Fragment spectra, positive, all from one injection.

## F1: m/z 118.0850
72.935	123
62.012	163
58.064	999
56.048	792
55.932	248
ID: Ion formula C5H12NO2+; adduct and structure open. Confidence 1.00. tR 0.3 min.
Peak formulas, by exact mass: 58.064 C3H8N+; 56.048 C3H6N+

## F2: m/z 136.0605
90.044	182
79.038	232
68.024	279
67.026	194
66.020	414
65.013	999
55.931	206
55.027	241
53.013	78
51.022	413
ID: Ion formula C5H6N5+; adduct and structure open. Class: Imidazopyrimidines. Confidence 1.00. tR 0.4 min.
Peak formulas, by exact mass: 65.013 C3HN2+; 53.013 C2HN2+

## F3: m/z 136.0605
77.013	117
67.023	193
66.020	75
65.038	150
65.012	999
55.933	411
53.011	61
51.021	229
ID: Ion formula C5H6N5+; adduct and structure open. Confidence 1.00. tR 0.4 min.
Peak formulas, by exact mass: 77.013 C4HN2+; 65.012 C3HN2+

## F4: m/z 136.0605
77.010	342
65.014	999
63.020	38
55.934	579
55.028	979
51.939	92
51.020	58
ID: Ion formula C5H6N5+; adduct and structure open. Confidence 1.00. tR 0.4 min.
Peak formulas, by exact mass: 65.014 C3HN2+; 55.028 C2H3N2+

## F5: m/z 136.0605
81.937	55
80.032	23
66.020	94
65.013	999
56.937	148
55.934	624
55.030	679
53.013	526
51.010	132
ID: Ion formula C5H6N5+; adduct and structure open. Confidence 1.00. tR 0.6 min.
Peak formulas, by exact mass: 65.013 C3HN2+; 55.030 C2H3N2+; 53.013 C2HN2+

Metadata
Source: Antarctic bacteria
MS platform: Agilent QTOF
Preparation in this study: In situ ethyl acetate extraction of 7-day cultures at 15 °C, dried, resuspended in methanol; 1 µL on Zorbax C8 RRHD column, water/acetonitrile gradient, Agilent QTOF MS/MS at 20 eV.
Treatment: lipopolysaccharide (LPS)
Medium: IMA
Study: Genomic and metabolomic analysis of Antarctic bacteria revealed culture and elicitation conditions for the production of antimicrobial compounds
